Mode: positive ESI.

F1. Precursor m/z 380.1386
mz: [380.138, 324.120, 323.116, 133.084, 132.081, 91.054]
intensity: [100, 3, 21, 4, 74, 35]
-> C24H17N3O2, seen as [M+H]+. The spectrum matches Benzomalvin B, CN1C(=O)c2ccccc2-n2c(nc3ccccc3c2=O)C1=Cc1ccccc1 (MSI level 2). RT 3.9 min.
Peak formulas, by exact mass: 380.138 C24H18N3O2+ precursor; 323.116 C22H15N2O+ (loss of C2H3NO); 132.081 C9H10N+; 91.054 C7H7+ benzyl/tropylium

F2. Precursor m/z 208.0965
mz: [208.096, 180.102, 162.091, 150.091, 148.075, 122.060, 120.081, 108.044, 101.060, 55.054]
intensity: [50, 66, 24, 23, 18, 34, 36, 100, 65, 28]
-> Ion formula C11H14NO3+; adduct and structure open. RT 3.9 min.
Peak formulas, by exact mass: 208.096 C11H14NO3+ precursor; 180.102 C10H14NO2+ (loss of CO); 162.091 C10H12NO+ (loss of CH2O2); 150.091 C9H12NO+ (loss of C2H2O2); 148.075 C9H10NO+ (loss of C2H4O2); 122.060 C7H8NO+ (loss of C4H6O2); 120.081 C8H10N+ (loss of C3H4O3); 108.044 C6H6NO+; 101.060 C5H9O2+; 55.054 C4H7+

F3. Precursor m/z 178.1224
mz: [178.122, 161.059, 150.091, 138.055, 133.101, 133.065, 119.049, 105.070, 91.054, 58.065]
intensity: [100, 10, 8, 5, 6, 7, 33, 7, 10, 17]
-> Ion formula C11H16NO+; adduct and structure open. RT 3.9 min.
Structure candidates for C11H16NO [M]+, most likely first: 25% (2-formylphenyl)methyl-trimethylazanium, C[N+](C)(C)Cc1ccccc1C=O; 4% trimethyl(phenacyl)azanium, C[N+](C)(C)CC(=O)c1ccccc1; 3% (3-formylphenyl)methyl-trimethylazanium, C[N+](C)(C)Cc1cccc(C=O)c1; 68% something else
Peak formulas, by exact mass: 178.122 C11H16NO+ precursor; 150.091 C9H12NO+ (loss of C2H4); 133.101 C10H13+ (loss of CH3NO); 133.065 C9H9O+ (loss of C2H7N); 119.049 C8H7O+ (loss of C3H9N); 105.070 C8H9+ (loss of C3H7NO); 91.054 C7H7+ (loss of C4H9NO); 58.065 C3H8N+

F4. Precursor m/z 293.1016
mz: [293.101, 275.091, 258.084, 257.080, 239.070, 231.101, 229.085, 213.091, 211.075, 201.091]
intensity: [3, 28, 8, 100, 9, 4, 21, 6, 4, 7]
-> Neutral formula C15H16O6 ([M+H]+); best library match Altenuene, SMILES COc1cc(O)c2c(c1)C1=CC(O)C(O)CC1(C)OC2=O. Stereochemistry is not determined. Class: Organoheterocyclic compounds > Benzopyrans. RT 4.0 min.
Peak formulas, by exact mass: 293.101 C15H17O6+ precursor; 275.091 C15H15O5+ (loss of H2O); 257.080 C15H13O4+ (loss of 2 H2O); 239.070 C15H11O3+ (loss of 3 H2O); 231.101 C14H15O3+ (loss of CH2O3); 229.085 C14H13O3+ (loss of CH2O2 + H2O); 213.091 C14H13O2+ (loss of CH4O4); 211.075 C14H11O2+ (loss of CH6O4); 201.091 C13H13O2+ (loss of C2H4O4)

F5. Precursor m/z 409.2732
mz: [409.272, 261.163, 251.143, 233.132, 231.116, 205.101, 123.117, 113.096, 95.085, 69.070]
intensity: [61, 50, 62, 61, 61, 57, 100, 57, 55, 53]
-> Ion formula probably C27H37O3+. RT 4.0 min.
Peak formulas, by exact mass: 409.272 C27H37O3+ precursor; 261.163 C20H21+; 251.143 C18H19O+; 233.132 C18H17+; 205.101 C16H13+; 123.117 C9H15+; 113.096 C7H13O+; 95.085 C7H11+; 69.070 C5H9+

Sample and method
Source: Alternaria
Mass spectrometer: Q Exactive
Time: 3 weeks
Method: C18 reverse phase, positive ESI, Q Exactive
Material: fungal culture extract
Extract: ethyl acetate
Project: Chemical and Genetic Fungal Diversity
